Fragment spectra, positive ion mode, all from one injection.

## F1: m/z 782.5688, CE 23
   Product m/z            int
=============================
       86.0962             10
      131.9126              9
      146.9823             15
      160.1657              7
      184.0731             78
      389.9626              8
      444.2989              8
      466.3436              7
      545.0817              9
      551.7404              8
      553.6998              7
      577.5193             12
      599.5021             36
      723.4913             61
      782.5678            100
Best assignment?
Ion formula C42H82NNaO8P+; adduct and structure open. Retention time: 1343 s.
Peak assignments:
- 86.0962 C5H12N+
- 146.9823 C2H5NaO4P+
- 466.3436 C27H49NO3P+
- 577.5193 C37H69O4+
- 723.4913 C39H73NaO8P+ loss of C3H9N
- 782.5678 C42H82NNaO8P+ precursor

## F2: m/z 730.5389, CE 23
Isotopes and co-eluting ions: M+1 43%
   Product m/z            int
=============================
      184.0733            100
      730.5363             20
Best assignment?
[M+H]+ of PC 32:2, C40H76NO8P (rule-based lipid annotation). Sum composition; the individual chains are not resolved. Retention time: 1345 s.
Peak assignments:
- 184.0733 C5H15NO4P+
- 730.5363 C40H77NO8P+ precursor

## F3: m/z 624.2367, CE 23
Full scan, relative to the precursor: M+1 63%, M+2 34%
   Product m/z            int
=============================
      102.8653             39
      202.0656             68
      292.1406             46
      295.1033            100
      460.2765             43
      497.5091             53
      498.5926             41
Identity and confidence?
Unknown. Retention time: 1351 s.

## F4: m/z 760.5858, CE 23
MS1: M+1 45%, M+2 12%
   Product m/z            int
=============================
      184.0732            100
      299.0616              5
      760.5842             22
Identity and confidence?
[M+H]+ of PC 34:1, C42H82NO8P (rule-based lipid annotation). Sum composition; the individual chains are not resolved. Retention time: 1357 s.
Peak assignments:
- 184.0732 C5H15NO4P+
- 760.5842 C42H83NO8P+ precursor

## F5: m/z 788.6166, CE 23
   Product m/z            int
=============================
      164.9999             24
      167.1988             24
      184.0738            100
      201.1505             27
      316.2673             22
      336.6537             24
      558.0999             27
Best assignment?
PC 36:1, C44H86NO8P, [M+H]+; phosphatidylcholine by its class-specific fragments. Sum composition; the individual chains are not resolved. Retention time: 1398 s.
Peak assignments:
- 184.0738 C5H15NO4P+
- 201.1505 C14H19N+•

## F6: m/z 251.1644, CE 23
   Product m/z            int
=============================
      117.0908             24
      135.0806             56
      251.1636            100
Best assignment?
Ion formula C15H23O3+; adduct and structure open. Retention time: 1434 s.
Peak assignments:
- 117.0908 C6H13O2+
- 135.0806 C9H11O+
- 251.1636 C15H23O3+ precursor

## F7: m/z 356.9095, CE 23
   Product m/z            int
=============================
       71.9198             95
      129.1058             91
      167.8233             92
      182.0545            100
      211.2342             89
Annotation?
No confident match or formula. Retention time: 1444 s.

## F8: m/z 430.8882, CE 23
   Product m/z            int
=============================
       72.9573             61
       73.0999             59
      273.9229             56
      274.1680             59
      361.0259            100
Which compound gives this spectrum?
Unassigned. Retention time: 1542 s.

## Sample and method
Organism or sample type: Homo sapiens
Instrument: Thermo Orbitrap Exploris 240
Sample: strain: HFF-hTERT fibroblasts; material: cultured fibroblast cells; treatment: mock infection; time: 24 hours post infection; infection status: Uninfected; chromatography: Reversed phase; Phenomenex Kinetex C18 (100 x 2.1mm,2.6um)
Dataset: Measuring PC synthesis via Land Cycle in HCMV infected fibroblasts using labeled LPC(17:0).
